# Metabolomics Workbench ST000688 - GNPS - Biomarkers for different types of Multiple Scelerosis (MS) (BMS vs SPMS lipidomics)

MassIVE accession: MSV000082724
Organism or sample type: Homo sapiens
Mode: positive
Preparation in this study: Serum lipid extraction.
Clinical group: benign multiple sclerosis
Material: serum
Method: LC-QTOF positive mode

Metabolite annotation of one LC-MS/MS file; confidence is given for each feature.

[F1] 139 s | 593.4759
593.474,999[C36H65O6+ (precursor)] 591.582,15 576.469,67 575.467,223[C36H63O5+ (loss of H2O)] 558.460,89[C36H62O4+•] 557.452,74[C36H61O4+ (loss of 2 H2O)] 540.443,22 529.452,20 462.370,21 425.335,17 403.359,41[C27H47O2+ (loss of C9H18O4)] 391.359,23[C26H47O2+] 390.344,17 279.231,27[C18H31O2+]
Annotation: Composition C36H65O6+; not identified further. Class: Fatty Acyls. (p = 0.94)

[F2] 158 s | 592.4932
592.492,173[C36H66NO5+ (precursor)] 575.467,660[C36H63O5+ (loss of NH3)] 557.456,999[C36H61O4+ (loss of H2O + NH3)] 539.446,152[C36H59O3+ (loss of 2 H2O + NH3)] 521.437,69[C36H57O2+ (loss of H9NO3)] 475.378,69[C30H51O4+ (loss of C6H15NO)] 461.363,64[C29H49O4+ (loss of C7H17NO)] 425.342,31 403.357,224[C27H47O2+ (loss of C9H19NO3)] 389.340,86[C26H45O2+] 387.363,30 291.234,41[C19H31O2+] 279.231,118[C18H31O2+] 171.100,40
Annotation: Likely formula C36H62O5 ([M+NH4]+, ion C36H66NO5+). (p = 0.92)

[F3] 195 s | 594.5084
577.483,491[C36H65O5+ (loss of NH3)] 559.474,999[C36H63O4+ (loss of H2O + NH3)] 541.459,117[C36H61O3+ (loss of 2 H2O + NH3)] 523.451,80[C36H59O2+ (loss of H9NO3)] 513.472,39 477.398,44 435.346,36 419.387,78[C28H51O2+ (loss of C8H17NO3)] 405.371,82[C27H49O2+ (loss of C9H19NO3)] 391.357,41[C26H47O2+] 293.248,31 279.231,48[C18H31O2+]
Annotation: Likely formula C36H64O5 ([M+NH4]+, ion C36H68NO5+). (p = 0.86)

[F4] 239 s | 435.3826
435.381,999[C28H51O3+ (precursor)] 417.370,470[C28H49O2+ (loss of H2O)] 417.327,26 399.356,26 399.326,20 301.252,22 279.232,36[C18H31O2+ (loss of C10H20O)] 153.127,22[C10H17O+] 133.101,20[C10H13+] 121.101,28[C9H13+] 97.104,30 81.074,37 79.054,19[C6H7+] 69.070,21[C5H9+]
Annotation: Tentative composition C28H51O3+. (p = 0.87).
Possible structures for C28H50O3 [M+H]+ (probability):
  CCCCCC=CCC=CCCCCCCCC(O)CC1OC(=O)C1CCCCCC (0.07)
  CCC(O)CCC(C)(C)C1CCC2(C)C(C(C)CCC=O)CCC2C1C(=O)C(C)CC (0.04)
  COC1CC2C(CCC3(C)C(C(C)CCCC(C)C)CCC23)C2(C)CCC(O)CC2O1 (0.03)
  other (0.86)

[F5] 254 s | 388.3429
371.315,997[C22H43O4+ (loss of NH3)] 371.225,104 357.300,39 339.289,84[C21H39O3+ (loss of CH7NO)] 259.189,375[C14H27O4+ (loss of C8H19N)] 241.179,267 147.064,328[C6H11O4+] 133.094,53 129.054,999[C6H9O3+] 111.044,204[C6H7O2+] 101.060,158[C5H9O2+] 89.059,31 71.087,47 57.072,48
Annotation: Composition C22H46NO4+; not identified further. Class: Fatty Acyls. (p = 1.00)

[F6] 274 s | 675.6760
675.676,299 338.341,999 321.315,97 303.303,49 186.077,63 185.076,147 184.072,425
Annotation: No confident match or formula.

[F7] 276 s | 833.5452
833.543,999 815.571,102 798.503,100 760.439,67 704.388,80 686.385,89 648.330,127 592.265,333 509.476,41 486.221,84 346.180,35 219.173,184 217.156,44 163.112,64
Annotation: No confident match or formula.

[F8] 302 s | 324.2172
324.218,545[C18H30NO4+ (precursor)] 279.160,733[C16H23O4+ (loss of C2H7N)] 205.087,584 149.022,999[C8H5O3+ (loss of C10H25NO)] 135.079,68[C9H11O+ (loss of C9H19NO3)] 89.060,37
Annotation: Likely formula C18H26O4 ([M+NH4]+, ion C18H30NO4+). Class: Benzene and substituted derivatives. (p = 0.93)

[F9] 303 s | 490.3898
490.390,999[C30H52NO4+ (precursor)] 472.380,87[C30H50NO3+ (loss of H2O)] 455.353,43[C30H47O3+ (loss of H2O + NH3)] 343.014,18 100.112,476[C6H14N+] 83.089,64
Annotation: Likely formula C30H51NO4 ([M+H]+, ion C30H52NO4+). (p = 0.84)

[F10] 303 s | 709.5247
709.526,999[C38H75N2NaO6P+ (precursor)] 650.454,282[C35H66NNaO6P+ (loss of C3H9N)] 526.460,208 146.983,10
Annotation: Lipid SM 33:2;O2 (C38H75N2O6P, [M+Na]+); chains and positions are not fixed. (p = 1.00)

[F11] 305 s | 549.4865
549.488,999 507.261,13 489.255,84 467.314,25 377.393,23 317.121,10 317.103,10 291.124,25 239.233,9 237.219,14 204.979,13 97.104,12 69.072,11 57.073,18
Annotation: Unknown.

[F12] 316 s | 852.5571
852.559,205[C43H83NO13P+ (precursor)] 835.534,149[C43H80O13P+ (loss of NH3)] 575.503,999[C37H67O4+]
Annotation: Likely formula C43H79O13P ([M+NH4]+, ion C43H83NO13P+). Class: Glycerophospholipids. (p = 0.97)

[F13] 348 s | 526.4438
526.442,588[C31H60NO5+ (precursor)] 508.508,65 491.410,999[C31H55O4+ (loss of H2O + NH3)] 477.416,47 385.275,56 339.288,66[C21H39O3+ (loss of C10H21NO2)] 337.273,451[C21H37O3+ (loss of C10H23NO2)] 283.226,36 229.197,54 229.179,221[C13H25O3+] 227.164,166[C13H23O3+] 155.141,86 147.119,35 85.031,52
Annotation: Level 3: DG 28:2 | C31H56O5 | [M+NH4]+. Sum composition; the individual chains are not resolved.

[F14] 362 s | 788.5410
782.569,200 729.503,361[C40H74O9P+ (loss of C2H5NO)] 728.519,71[C40H75NO8P+ (loss of C2H4O2)] 647.502,393[C36H72O7P+ (loss of C6H7NO3)] 605.509,335 603.532,470[C39H71O4+ (loss of C3H8NO6P)] 599.502,563[C39H67O4+ (loss of C3H12NO6P)] 508.337,73[C25H51NO7P+] 502.328,318[C26H49NO6P+] 500.313,75[C26H47NO6P+] 449.261,69 198.087,68[C6H17NO4P+] 184.072,999[C5H15NO4P+] 86.097,173[C5H12N+]
Annotation: Likely formula C42H78NO10P ([M+H]+, ion C42H79NO10P+). Class: Glycerophospholipids. (p = 0.98)

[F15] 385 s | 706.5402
706.537,999[C38H77NO8P+ (precursor)] 185.075,75 184.073,591[C5H15NO4P+]
Annotation: Likely formula C38H76NO8P ([M+H]+, ion C38H77NO8P+). Class: Glycerophospholipids. (p = 1.00)

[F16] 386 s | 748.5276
607.508,155[C41H67O3+ (loss of C2H8NO4P)] 599.505,36 482.271,32 390.276,231 388.261,125 361.274,180[C23H37O3+] 359.257,491[C23H35O3+] 186.077,114 185.076,284 184.073,999[C5H15NO4P+]
Annotation: Composition C43H75NO7P+; not identified further. Class: Glycerophospholipids. (p = 1.00)

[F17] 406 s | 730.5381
730.542,999[C40H77NO8P+ (precursor)] 589.518,883[C38H69O4+ (loss of C2H8NO4P)] 184.072,201[C5H15NO4P+]
Annotation: Composition C40H77NO8P+; not identified further. Class: Glycerophospholipids. (p = 0.98)

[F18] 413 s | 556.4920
556.493,321[C33H66NO5+ (precursor)] 539.466,98[C33H63O5+ (loss of NH3)] 521.456,999[C33H61O4+ (loss of H2O + NH3)] 339.289,302[C21H39O3+] 313.274,207[C19H37O3+] 311.258,129[C19H35O3+] 285.242,149[C17H33O3+] 283.227,153[C17H31O3+] 257.212,330[C15H29O3+]
Annotation: diacylglycerol; DG 30:1; C33H62O5; [M+NH4]+.

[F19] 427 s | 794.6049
794.605,999[C46H85NO7P+ (precursor)] 653.549,104 184.073,275[C5H15NO4P+]
Annotation: Lipid: PC O-38:5 (C46H84NO7P, [M+H]+).

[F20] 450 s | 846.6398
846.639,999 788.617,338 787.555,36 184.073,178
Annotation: Not annotated.

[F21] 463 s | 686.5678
686.575,999[C43H76NO5+ (precursor)] 669.544,491[C43H73O5+ (loss of NH3)] 651.532,437[C43H71O4+ (loss of H2O + NH3)] 604.507,39[C41H66NO2+ (loss of C2H10O3)] 389.304,39[C25H41O3+] 387.289,272[C25H39O3+] 365.306,72[C23H41O3+] 339.290,333[C21H39O3+] 337.275,63[C21H37O3+] 315.269,50[C22H35O+] 313.251,107[C22H33O+] 295.242,51[C22H31+] 201.160,28 199.154,30
Annotation: Likely formula C43H72O5 ([M+NH4]+, ion C43H76NO5+). Class: Glycerolipids. (p = 0.99)

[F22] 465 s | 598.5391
598.540,211[C36H72NO5+ (precursor)] 581.508,56 563.502,999[C36H67O4+ (loss of H2O + NH3)] 339.290,238[C21H39O3+] 327.283,37 325.273,140[C20H37O3+] 313.273,134[C19H37O3+] 299.257,200[C18H35O3+] 225.219,35
Annotation: DG 33:1, C36H68O5, [M+NH4]+; diacylglycerol by its class-specific fragments.

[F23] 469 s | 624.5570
624.556,442[C38H74NO5+ (precursor)] 607.523,111 589.520,999[C38H69O4+ (loss of H2O + NH3)] 339.288,273[C21H39O3+] 337.272,212[C21H37O3+] 327.288,248[C20H39O3+] 325.274,318[C20H37O3+]
Annotation: diacylglycerol; DG 35:2; C38H70O5; [M+NH4]+. Sum composition; the individual chains are not resolved.

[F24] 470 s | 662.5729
662.571,999[C41H76NO5+ (precursor)] 645.544,811[C41H73O5+ (loss of NH3)] 627.533,817[C41H71O4+ (loss of H2O + NH3)] 553.484,35[C34H65O5+ (loss of C7H11N)] 367.325,45 365.306,205[C23H41O3+] 363.288,487[C23H39O3+] 345.281,25 339.289,751[C21H39O3+] 337.275,121[C21H37O3+] 289.250,137[C20H33O+] 271.241,54[C20H31+] 265.253,28 247.241,27
Annotation: diacylglycerol; DG 18:1_20:3; C41H72O5; [M+NH4]+.

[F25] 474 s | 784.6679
784.664,394[C46H90NO8+ (precursor)] 766.655,999[C46H88NO7+ (loss of H2O)] 725.507,37 622.613,68[C40H80NO3+ (loss of C6H10O5)] 604.602,489[C40H78NO2+ (loss of C6H12O6)] 586.591,129[C40H76NO+ (loss of C6H14O7)] 282.279,32 264.268,316[C18H34N+] 184.073,332
Annotation: Level 3: HexCer 18:1;O2/22:0 | C46H89NO8 | [M+H]+.

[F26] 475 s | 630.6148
630.619,999[C42H80NO2+ (precursor)] 612.608,108[C42H78NO+ (loss of H2O)] 282.279,63[C18H36NO+] 264.268,368[C18H34N+] 252.268,38[C17H34N+]
Annotation: Likely formula C42H81NO3 ([M+H-H2O]+, ion C42H80NO2+). Class: Sphingolipids. (p = 0.98)

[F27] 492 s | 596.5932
596.595,999[C38H78NO3+ (precursor)] 578.586,895[C38H76NO2+ (loss of H2O)] 560.569,78 340.358,87[C22H46NO+] 337.274,44 312.325,96[C20H42NO+] 284.295,47[C18H38NO+] 274.275,41[C16H36NO2+] 256.261,146[C16H34NO+]
Annotation: Lipid Cer 38:0;O2 (C38H77NO3, [M+H]+), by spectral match. Class: ceramide.

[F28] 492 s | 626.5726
626.572,435[C38H76NO5+ (precursor)] 609.540,63 591.534,999[C38H71O4+ (loss of H2O + NH3)] 353.304,58[C22H41O3+] 341.304,37 339.289,373[C21H39O3+] 327.289,434[C20H39O3+] 325.274,48[C20H37O3+] 313.273,43[C19H37O3+]
Annotation: DG 17:0_18:1, C38H72O5, [M+NH4]+; diacylglycerol by its class-specific fragments. Chain lengths come from the fragments; sn-positions and double-bond positions are open.

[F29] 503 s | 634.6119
634.613,692[C41H80NO3+ (precursor)] 616.604,999[C41H78NO2+ (loss of H2O)] 604.605,41[C40H78NO2+ (loss of CH2O)] 598.593,134[C41H76NO+ (loss of 2 H2O)] 337.274,34 284.283,37 283.282,36 282.277,61[C18H36NO+] 280.263,58[C18H34NO+] 266.275,110 265.271,334 264.268,450[C18H34N+] 262.252,439[C18H32N+] 252.269,76[C17H34N+]
Annotation: Lipid: Cer 41:2;O2 (C41H79NO3, [M+H]+).

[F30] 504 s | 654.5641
654.565,999[C39H76NO6+ (precursor)] 636.628,294 618.619,61 549.487,65[C35H65O4+ (loss of C4H11NO2)] 521.458,188 493.426,60[C31H57O4+ (loss of C8H19NO2)] 467.412,64[C29H55O4+ (loss of C10H21NO2)] 465.396,104[C29H53O4+ (loss of C10H23NO2)] 437.361,276[C27H49O4+] 411.348,56[C25H47O4+] 409.332,89[C25H45O4+] 383.316,76[C23H43O4+] 381.300,160[C23H41O4+] 355.284,335[C21H39O4+]
Annotation: Composition C39H76NO6+; not identified further. Class: Glycerolipids. (p = 1.00)

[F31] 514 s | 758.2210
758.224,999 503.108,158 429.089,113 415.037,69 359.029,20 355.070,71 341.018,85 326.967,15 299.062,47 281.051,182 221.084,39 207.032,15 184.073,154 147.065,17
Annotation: No confident match or formula.

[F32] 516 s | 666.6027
666.603,495[C41H80NO5+ (precursor)] 649.574,76[C41H77O5+ (loss of NH3)] 648.630,429 631.565,999[C41H75O4+ (loss of H2O + NH3)] 630.612,79 618.619,38 369.335,270[C23H45O3+] 367.320,103[C23H43O3+] 341.305,44[C21H41O3+] 339.287,184[C21H39O3+] 337.273,209[C21H37O3+] 311.292,82[C20H39O2+] 264.268,89[C18H34N+]
Annotation: Fragments are those of a diacylglycerol. Mass fits DG 38:2, C41H76O5, as [M+NH4]+. Only the total of carbons and double bonds is known.

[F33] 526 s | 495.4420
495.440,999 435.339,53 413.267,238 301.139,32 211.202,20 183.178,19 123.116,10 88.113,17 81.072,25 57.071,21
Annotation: Unassigned.
